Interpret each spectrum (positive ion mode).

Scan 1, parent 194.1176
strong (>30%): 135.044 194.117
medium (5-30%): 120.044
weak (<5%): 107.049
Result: Ion C11H16NO2+, likely [M+H]+ of C11H15NO2; structure open. Estimated probability 0.91. RT = 229 s.
Structure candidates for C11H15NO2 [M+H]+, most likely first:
1,3-Benzodioxolylbutanamine, CCC(N)Cc1ccc2c(c1)OCO2 (0.08)
CNC(C)Cc1cccc(C(=O)O)c1 (in silico) (0.07)
none of these (0.85)

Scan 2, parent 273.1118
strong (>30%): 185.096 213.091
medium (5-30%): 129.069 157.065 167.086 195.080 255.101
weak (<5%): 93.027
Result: The ion is C16H17O4+. Estimated probability 1.00. RT = 232 s

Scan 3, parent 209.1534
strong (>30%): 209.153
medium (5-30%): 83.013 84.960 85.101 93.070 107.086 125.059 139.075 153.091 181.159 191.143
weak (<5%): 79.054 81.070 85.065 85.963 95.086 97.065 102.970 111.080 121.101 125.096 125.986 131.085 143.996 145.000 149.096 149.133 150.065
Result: The ion is C13H21O2+. Estimated probability 0.99. RT = 233 s

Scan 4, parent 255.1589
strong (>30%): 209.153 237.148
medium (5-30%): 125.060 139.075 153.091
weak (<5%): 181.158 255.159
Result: Ion C14H23O4+, likely [M+H]+ of C14H22O4; structure open. Estimated probability 0.99. RT = 233 s

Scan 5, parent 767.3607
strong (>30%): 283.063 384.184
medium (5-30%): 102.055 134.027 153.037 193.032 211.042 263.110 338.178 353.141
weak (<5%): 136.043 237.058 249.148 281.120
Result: Unassigned. RT = 235 s

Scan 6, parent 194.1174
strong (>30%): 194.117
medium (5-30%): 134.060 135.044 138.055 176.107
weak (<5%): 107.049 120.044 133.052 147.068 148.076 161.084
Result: Ion C11H16NO2+, likely [M+H]+ of C11H15NO2; structure open. Estimated probability 0.94. RT = 238 s

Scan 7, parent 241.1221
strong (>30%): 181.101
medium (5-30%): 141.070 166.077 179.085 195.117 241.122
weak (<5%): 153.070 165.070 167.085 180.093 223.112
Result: The ion is C16H17O2+. Estimated probability 1.00. RT = 239 s

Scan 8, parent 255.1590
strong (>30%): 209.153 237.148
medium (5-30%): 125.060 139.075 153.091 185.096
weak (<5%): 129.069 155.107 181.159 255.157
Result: Ion C14H23O4+, likely [M+H]+ of C14H22O4; structure open. Estimated probability 0.98. RT = 239 s

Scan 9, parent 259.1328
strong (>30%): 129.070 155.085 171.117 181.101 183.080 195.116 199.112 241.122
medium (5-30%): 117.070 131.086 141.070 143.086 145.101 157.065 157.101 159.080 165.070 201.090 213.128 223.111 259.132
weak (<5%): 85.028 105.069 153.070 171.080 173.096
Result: The ion is C16H19O3+. Estimated probability 0.99. RT = 239 s

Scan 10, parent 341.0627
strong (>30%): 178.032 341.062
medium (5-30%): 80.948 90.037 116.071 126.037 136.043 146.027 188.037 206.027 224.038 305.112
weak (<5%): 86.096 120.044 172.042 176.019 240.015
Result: Ion C14H17N2O4S2+, likely [M+H]+ of C14H16N2O4S2; structure open. Estimated probability 0.97. RT = 240 s

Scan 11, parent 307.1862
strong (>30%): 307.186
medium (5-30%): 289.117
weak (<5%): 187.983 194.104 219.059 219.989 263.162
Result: Not annotated. RT = 246 s

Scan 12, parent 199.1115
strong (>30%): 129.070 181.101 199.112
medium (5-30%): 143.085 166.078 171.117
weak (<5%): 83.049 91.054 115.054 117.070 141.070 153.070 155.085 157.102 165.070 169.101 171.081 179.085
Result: The ion is C14H15O+. Estimated probability 1.00. RT = 247 s

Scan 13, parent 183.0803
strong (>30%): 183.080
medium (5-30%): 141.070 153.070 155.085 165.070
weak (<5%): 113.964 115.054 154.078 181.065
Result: The ion is C13H11O+. Estimated probability 1.00. RT = 251 s

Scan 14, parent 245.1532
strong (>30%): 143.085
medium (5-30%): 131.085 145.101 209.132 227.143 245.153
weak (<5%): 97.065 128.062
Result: The ion is C16H21O2+. Estimated probability 1.00. RT = 252 s

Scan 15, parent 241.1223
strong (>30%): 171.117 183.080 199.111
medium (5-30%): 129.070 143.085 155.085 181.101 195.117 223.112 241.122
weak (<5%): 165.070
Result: The ion is C16H17O2+. Estimated probability 1.00. RT = 252 s

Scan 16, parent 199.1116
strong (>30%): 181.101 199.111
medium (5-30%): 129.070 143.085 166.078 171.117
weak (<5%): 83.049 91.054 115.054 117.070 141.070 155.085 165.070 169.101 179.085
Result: The ion is C14H15O+. Estimated probability 1.00. RT = 253 s

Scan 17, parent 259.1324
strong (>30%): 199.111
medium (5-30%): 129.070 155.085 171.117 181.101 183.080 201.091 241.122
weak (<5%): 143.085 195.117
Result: Ion C16H19O3+, likely [M+H]+ of C16H18O3; structure open. Estimated probability 0.75. RT = 253 s

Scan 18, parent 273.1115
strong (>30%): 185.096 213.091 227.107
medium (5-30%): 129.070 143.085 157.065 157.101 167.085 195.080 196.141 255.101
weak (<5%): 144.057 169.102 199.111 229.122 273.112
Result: The ion is C16H17O4+. Estimated probability 1.00. RT = 253 s

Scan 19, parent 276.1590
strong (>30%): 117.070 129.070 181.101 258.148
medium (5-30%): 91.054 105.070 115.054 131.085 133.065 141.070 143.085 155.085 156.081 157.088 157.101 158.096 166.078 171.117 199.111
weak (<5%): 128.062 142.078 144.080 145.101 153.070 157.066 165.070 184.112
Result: Ion C16H22NO3+, likely [M+H]+ of C16H21NO3; structure open. Estimated probability 0.85. RT = 253 s

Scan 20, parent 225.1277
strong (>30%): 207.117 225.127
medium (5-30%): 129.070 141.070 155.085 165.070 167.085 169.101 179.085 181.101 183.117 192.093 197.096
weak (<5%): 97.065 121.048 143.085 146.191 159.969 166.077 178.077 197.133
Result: The ion is C16H17O+. Estimated probability 0.99. RT = 255 s

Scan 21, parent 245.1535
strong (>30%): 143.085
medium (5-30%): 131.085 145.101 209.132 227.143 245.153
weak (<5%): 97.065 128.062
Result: The ion is C16H21O2+. Estimated probability 1.00. RT = 258 s

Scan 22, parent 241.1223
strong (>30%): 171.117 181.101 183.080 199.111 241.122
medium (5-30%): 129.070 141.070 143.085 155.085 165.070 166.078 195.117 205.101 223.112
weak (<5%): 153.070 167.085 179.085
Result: The ion is C16H17O2+. Estimated probability 1.00. RT = 258 s

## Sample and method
Species: Pseudomonas
Instrument: Q Exactive
Study design: Bioactivity-guided fractionation of a crude Pseudomonas extract. The extract was separated by solid-phase extraction steps and numbered fractions, which were analysed by LC-MS/MS.
Run details: fraction: 6
Data set: Fractions Pseudomonas
